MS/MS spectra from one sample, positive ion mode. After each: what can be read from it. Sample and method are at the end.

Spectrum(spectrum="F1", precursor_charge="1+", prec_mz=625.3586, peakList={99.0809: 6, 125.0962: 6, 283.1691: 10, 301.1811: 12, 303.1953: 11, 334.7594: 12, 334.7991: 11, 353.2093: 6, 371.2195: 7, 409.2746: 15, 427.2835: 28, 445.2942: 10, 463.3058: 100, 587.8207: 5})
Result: Composition C33H53O11+; not identified further. Likely class: Steroids and steroid derivatives. Estimated probability 1.00. Observed at 258 s.
Peak formulas, by exact mass: m/z 463.3058 C27H43O6+ | m/z 445.2942 C27H41O5+ | m/z 427.2835 C27H39O4+ | m/z 303.1953 C19H27O3+ | m/z 301.1811 C19H25O3+ | m/z 283.1691 C19H23O2+ | m/z 125.0962 C8H13O+ | m/z 99.0809 C6H11O+

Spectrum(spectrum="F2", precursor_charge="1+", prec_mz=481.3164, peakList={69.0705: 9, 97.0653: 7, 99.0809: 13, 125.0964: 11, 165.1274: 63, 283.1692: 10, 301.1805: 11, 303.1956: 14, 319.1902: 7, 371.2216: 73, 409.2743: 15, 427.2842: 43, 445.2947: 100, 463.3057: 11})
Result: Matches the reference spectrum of Ecdysterone. Formula C27H44O7, ion [M+H]+, structure OC1CC2C(=O)C=C3C(CCC4(C)C(C(C)(O)C(O)CCC(C)(C)O)CCC34O)C2(C)CC1O. The isomer CC(C)(O)CCC(O)C(C)(O)C1CCC2(O)C3=C(CCC12C)C1(C)CC(O)C(O)CC1C(=O)C3 fits about as well. Class: Lipids and lipid-like molecules > Steroids and steroid derivatives. Observed at 261 s.
Peak formulas, by exact mass: m/z 463.3057 C27H43O6+ | m/z 445.2947 C27H41O5+ | m/z 427.2842 C27H39O4+ | m/z 409.2743 C27H37O3+ | m/z 319.1902 C19H27O4+ | m/z 303.1956 C19H27O3+ | m/z 165.1274 C11H17O+ | m/z 125.0964 C8H13O+ | m/z 99.0809 C6H11O+ | m/z 97.0653 C6H9O+ | m/z 69.0705 C5H9+

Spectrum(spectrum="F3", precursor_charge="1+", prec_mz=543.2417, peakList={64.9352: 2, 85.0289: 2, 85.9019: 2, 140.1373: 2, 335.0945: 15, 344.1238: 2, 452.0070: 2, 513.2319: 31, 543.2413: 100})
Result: Composition C24H40NaO12+; not identified further. Estimated probability 0.98. Observed at 263 s.
Peak formulas, by exact mass: m/z 543.2413 C24H40NaO12+ (precursor) | m/z 513.2319 C23H38NaO11+ | m/z 335.0945 C11H20NaO10+ | m/z 85.0289 C4H5O2+

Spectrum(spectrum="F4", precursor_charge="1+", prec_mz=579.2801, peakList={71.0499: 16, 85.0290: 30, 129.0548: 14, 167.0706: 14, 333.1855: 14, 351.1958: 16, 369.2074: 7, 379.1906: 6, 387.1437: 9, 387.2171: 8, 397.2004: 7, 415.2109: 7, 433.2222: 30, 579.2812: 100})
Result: C30H43O11+; most likely C30H42O11 as [M+H]+. No structure assigned. Likely class: Steroids and steroid derivatives. Estimated probability 0.98. Observed at 264 s.
Peak formulas, by exact mass: m/z 579.2812 C30H43O11+ (precursor) | m/z 433.2222 C24H33O7+ | m/z 415.2109 C24H31O6+ | m/z 397.2004 C24H29O5+ | m/z 387.2171 C23H31O5+ | m/z 387.1437 C21H23O7+ | m/z 369.2074 C23H29O4+ | m/z 351.1958 C23H27O3+ | m/z 167.0706 C9H11O3+ | m/z 129.0548 C6H9O3+ | m/z 85.0290 C4H5O2+ | m/z 71.0499 C4H7O+

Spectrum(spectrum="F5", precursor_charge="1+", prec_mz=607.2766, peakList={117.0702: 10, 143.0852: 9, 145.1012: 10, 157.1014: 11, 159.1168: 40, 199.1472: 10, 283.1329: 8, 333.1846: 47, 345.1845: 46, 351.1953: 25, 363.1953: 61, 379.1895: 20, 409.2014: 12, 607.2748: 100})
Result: C31H43O12+; most likely C31H42O12 as [M+H]+. No structure assigned. Likely class: Steroids and steroid derivatives. Estimated probability 0.96. Observed at 265 s.
Peak formulas, by exact mass: m/z 607.2748 C31H43O12+ (precursor) | m/z 409.2014 C25H29O5+ | m/z 379.1895 C24H27O4+ | m/z 363.1953 C24H27O3+ | m/z 351.1953 C23H27O3+ | m/z 333.1846 C23H25O2+ | m/z 283.1329 C18H19O3+ | m/z 159.1168 C12H15+ | m/z 157.1014 C12H13+ | m/z 145.1012 C11H13+ | m/z 143.0852 C11H11+ | m/z 117.0702 C9H9+

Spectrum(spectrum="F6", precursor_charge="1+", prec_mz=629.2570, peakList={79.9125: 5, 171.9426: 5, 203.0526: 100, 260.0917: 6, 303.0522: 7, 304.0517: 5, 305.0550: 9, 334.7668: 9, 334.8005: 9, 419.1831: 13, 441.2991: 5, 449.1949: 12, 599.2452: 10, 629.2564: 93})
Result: Composition C31H42NaO12+; not identified further. Estimated probability 0.95. Observed at 265 s.
Peak formulas, by exact mass: m/z 629.2564 C31H42NaO12+ (precursor) | m/z 599.2452 C30H40NaO11+ | m/z 449.1949 C25H30NaO6+ | m/z 419.1831 C24H28NaO5+ | m/z 203.0526 C6H12NaO6+

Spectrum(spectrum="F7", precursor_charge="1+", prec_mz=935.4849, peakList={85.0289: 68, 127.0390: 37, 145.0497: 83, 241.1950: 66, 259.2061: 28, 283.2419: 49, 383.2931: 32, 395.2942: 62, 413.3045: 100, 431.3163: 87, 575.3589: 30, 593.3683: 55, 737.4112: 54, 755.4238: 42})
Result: C45H75O20+; most likely C45H74O20 as [M+H]+. No structure assigned. Likely class: Steroids and steroid derivatives. Estimated probability 0.97. Observed at 266 s.
Peak formulas, by exact mass: m/z 755.4238 C39H63O14+ | m/z 737.4112 C39H61O13+ | m/z 593.3683 C33H53O9+ | m/z 575.3589 C33H51O8+ | m/z 431.3163 C27H43O4+ | m/z 413.3045 C27H41O3+ | m/z 395.2942 C27H39O2+ | m/z 383.2931 C26H39O2+ | m/z 283.2419 C21H31+ | m/z 259.2061 C18H27O+ | m/z 241.1950 C18H25+ | m/z 145.0497 C6H9O4+ | m/z 127.0390 C6H7O3+ | m/z 85.0289 C4H5O2+

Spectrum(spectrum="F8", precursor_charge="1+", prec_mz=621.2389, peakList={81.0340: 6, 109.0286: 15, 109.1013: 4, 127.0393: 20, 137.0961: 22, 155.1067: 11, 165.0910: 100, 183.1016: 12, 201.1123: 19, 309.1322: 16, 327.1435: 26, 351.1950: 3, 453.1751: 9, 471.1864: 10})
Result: C27H41O16+; most likely C27H40O16 as [M+H]+. No structure assigned. Estimated probability 0.79. Observed at 269 s.
Peak formulas, by exact mass: m/z 471.1864 C22H31O11+ | m/z 453.1751 C22H29O10+ | m/z 327.1435 C16H23O7+ | m/z 309.1322 C16H21O6+ | m/z 201.1123 C10H17O4+ | m/z 183.1016 C10H15O3+ | m/z 165.0910 C10H13O2+ | m/z 155.1067 C9H15O2+ | m/z 137.0961 C9H13O+ | m/z 127.0393 C6H7O3+ | m/z 109.1013 C8H13+ | m/z 109.0286 C6H5O2+ | m/z 81.0340 C5H5O+

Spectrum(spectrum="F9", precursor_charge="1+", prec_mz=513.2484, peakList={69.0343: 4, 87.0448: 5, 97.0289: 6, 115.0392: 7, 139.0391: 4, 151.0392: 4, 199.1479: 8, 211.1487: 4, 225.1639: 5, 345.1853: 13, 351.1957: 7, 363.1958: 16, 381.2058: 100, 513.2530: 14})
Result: Composition C29H37O8+; not identified further. Likely class: Steroids and steroid derivatives. Estimated probability 0.95. Observed at 272 s.
Peak formulas, by exact mass: m/z 513.2530 C29H37O8+ (precursor) | m/z 381.2058 C24H29O4+ | m/z 363.1958 C24H27O3+ | m/z 351.1957 C23H27O3+ | m/z 345.1853 C24H25O2+ | m/z 225.1639 C17H21+ | m/z 199.1479 C15H19+ | m/z 151.0392 C8H7O3+ | m/z 139.0391 C7H7O3+ | m/z 115.0392 C5H7O3+ | m/z 97.0289 C5H5O2+ | m/z 87.0448 C4H7O2+

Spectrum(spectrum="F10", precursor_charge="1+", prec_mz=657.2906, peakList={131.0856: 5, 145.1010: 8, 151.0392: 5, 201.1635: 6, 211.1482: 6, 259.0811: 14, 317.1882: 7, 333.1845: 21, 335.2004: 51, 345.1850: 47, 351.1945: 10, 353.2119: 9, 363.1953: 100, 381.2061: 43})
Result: Composition C35H45O12+; not identified further. Likely class: Steroids and steroid derivatives. Estimated probability 0.97. Observed at 273 s.
Peak formulas, by exact mass: m/z 381.2061 C24H29O4+ | m/z 363.1953 C24H27O3+ | m/z 353.2119 C23H29O3+ | m/z 351.1945 C23H27O3+ | m/z 345.1850 C24H25O2+ | m/z 335.2004 C23H27O2+ | m/z 333.1845 C23H25O2+ | m/z 259.0811 C11H15O7+ | m/z 211.1482 C16H19+ | m/z 201.1635 C15H21+ | m/z 151.0392 C8H7O3+ | m/z 145.1010 C11H13+ | m/z 131.0856 C10H11+

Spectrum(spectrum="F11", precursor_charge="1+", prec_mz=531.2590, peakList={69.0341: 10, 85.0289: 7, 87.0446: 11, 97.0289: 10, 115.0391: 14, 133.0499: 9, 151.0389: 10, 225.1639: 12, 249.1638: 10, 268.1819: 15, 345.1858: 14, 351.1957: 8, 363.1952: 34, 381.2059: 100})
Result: Composition C29H39O9+; not identified further. Likely class: Steroids and steroid derivatives. Estimated probability 0.94. Observed at 273 s.
Peak formulas, by exact mass: m/z 381.2059 C24H29O4+ | m/z 363.1952 C24H27O3+ | m/z 351.1957 C23H27O3+ | m/z 268.1819 C19H24O+• | m/z 249.1638 C19H21+ | m/z 225.1639 C17H21+ | m/z 151.0389 C8H7O3+ | m/z 133.0499 C5H9O4+ | m/z 115.0391 C5H7O3+ | m/z 97.0289 C5H5O2+ | m/z 87.0446 C4H7O2+ | m/z 85.0289 C4H5O2+ | m/z 69.0341 C4H5O+

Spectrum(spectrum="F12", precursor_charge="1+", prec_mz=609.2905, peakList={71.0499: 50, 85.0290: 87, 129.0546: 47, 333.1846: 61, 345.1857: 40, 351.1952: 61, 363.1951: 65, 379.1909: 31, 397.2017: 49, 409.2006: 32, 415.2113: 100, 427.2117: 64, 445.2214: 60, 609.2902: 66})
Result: C31H45O12+; most likely C31H44O12 as [M+H]+. No structure assigned. Likely class: Steroids and steroid derivatives. Estimated probability 0.97. Observed at 275 s.
Peak formulas, by exact mass: m/z 609.2902 C31H45O12+ (precursor) | m/z 445.2214 C25H33O7+ | m/z 427.2117 C25H31O6+ | m/z 415.2113 C24H31O6+ | m/z 397.2017 C24H29O5+ | m/z 351.1952 C23H27O3+ | m/z 333.1846 C23H25O2+ | m/z 129.0546 C6H9O3+ | m/z 85.0290 C4H5O2+ | m/z 71.0499 C4H7O+

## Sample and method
Species: Gaultheria procumbens
Instrument: Orbitrap Fusion
Setting: botanical garden, adult live plants
Material: leaf
Study: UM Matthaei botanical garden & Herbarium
